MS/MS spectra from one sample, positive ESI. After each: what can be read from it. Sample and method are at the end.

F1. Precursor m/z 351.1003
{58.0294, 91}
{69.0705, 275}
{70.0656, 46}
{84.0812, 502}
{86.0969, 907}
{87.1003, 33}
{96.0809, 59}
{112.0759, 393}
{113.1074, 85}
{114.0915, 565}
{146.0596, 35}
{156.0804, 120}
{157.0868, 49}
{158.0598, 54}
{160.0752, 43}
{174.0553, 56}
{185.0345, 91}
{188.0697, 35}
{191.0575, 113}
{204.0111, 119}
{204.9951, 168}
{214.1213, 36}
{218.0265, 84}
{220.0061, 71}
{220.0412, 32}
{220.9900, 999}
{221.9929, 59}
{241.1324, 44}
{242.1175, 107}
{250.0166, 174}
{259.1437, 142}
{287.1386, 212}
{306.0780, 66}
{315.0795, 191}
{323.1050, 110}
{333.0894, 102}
Ion C16H19N2O5S+, likely [M+H]+ of C16H18N2O5S; structure open. Estimated probability 0.93. RT = 13.9 min.
Fragment ions: 58.0294 = C2H4NO+ | 69.0705 = C5H9+ | 70.0656 = C4H8N+ | 84.0812 = C5H10N+ | 86.0969 = C5H12N+ | 96.0809 = C6H10N+ | 112.0759 = C6H10NO+ | 113.1074 = C6H13N2+ | 114.0915 = C6H12NO+ | 156.0804 = C11H10N+ | 157.0868 = C8H13O3+ | 158.0598 = C10H8NO+ | 160.0752 = C10H10NO+ | 174.0553 = C10H8NO2+ | 191.0575 = C10H9NO3+• | 204.0111 = C10H6NO2S+ | 218.0265 = C11H8NO2S+ | 220.0061 = C10H6NO3S+ | 242.1175 = C15H16NO2+ | 250.0166 = C11H8NO4S+ | 259.1437 = C15H19N2O2+ (loss of CO3S) | 287.1386 = C16H19N2O3+ (loss of O2S) | 315.0795 = C16H15N2O3S+ (loss of 2 H2O)

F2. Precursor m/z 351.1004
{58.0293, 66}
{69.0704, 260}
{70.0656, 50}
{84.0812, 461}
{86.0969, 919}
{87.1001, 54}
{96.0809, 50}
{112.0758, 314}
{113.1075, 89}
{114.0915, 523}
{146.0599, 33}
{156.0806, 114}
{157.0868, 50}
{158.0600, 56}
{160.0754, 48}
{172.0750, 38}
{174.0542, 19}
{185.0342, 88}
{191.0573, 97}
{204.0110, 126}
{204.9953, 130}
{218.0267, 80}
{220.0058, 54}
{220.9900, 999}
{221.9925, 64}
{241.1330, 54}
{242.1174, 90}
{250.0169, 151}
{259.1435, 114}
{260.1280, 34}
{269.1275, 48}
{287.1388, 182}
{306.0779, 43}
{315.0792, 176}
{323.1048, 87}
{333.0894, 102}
Ion C16H19N2O5S+, likely [M+H]+ of C16H18N2O5S; structure open. Estimated probability 0.93. RT = 13.9 min.
Fragment ions: 58.0293 = C2H4NO+ | 69.0704 = C5H9+ | 70.0656 = C4H8N+ | 84.0812 = C5H10N+ | 86.0969 = C5H12N+ | 96.0809 = C6H10N+ | 112.0758 = C6H10NO+ | 113.1075 = C6H13N2+ | 114.0915 = C6H12NO+ | 156.0806 = C11H10N+ | 158.0600 = C10H8NO+ | 160.0754 = C10H10NO+ | 204.0110 = C10H6NO2S+ | 218.0267 = C11H8NO2S+ | 220.0058 = C10H6NO3S+ | 241.1330 = C15H17N2O+ | 242.1174 = C15H16NO2+ | 250.0169 = C11H8NO4S+ | 287.1388 = C16H19N2O3+ (loss of O2S)

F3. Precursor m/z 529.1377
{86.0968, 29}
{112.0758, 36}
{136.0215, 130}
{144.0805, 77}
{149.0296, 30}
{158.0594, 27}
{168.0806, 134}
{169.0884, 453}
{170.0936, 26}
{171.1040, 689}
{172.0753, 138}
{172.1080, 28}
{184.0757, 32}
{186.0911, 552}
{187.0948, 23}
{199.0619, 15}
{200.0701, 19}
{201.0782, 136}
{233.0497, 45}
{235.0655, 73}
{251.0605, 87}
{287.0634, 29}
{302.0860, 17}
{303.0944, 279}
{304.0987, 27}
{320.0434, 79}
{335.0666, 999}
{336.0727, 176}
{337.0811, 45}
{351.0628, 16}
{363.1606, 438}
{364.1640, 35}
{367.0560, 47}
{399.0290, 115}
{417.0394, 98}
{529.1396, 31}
Unassigned. RT = 13.9 min

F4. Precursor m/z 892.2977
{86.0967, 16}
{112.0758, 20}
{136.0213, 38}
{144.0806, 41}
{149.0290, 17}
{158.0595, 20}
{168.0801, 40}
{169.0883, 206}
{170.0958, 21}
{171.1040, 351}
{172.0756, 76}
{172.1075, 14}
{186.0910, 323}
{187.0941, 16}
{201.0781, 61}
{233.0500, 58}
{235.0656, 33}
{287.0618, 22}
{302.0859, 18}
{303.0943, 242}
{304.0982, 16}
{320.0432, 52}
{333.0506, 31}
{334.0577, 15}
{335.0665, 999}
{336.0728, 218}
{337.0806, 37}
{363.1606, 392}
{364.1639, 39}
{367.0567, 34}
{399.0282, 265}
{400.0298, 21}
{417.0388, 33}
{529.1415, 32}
Unknown. RT = 13.9 min

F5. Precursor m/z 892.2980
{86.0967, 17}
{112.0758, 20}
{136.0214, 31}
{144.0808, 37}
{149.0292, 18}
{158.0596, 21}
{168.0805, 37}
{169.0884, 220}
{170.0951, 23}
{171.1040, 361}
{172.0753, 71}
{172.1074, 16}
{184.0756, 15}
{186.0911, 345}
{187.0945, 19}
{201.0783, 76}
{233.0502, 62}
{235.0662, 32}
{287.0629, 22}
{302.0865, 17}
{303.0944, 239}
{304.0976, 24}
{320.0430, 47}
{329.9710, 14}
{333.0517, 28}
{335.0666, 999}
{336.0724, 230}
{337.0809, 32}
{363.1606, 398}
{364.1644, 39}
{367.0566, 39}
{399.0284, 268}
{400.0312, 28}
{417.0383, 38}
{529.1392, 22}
Not annotated. RT = 13.9 min

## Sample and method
Source given for the study: environmental samples
Material: fracking fluid
Method: carboxylic derivatization
Project: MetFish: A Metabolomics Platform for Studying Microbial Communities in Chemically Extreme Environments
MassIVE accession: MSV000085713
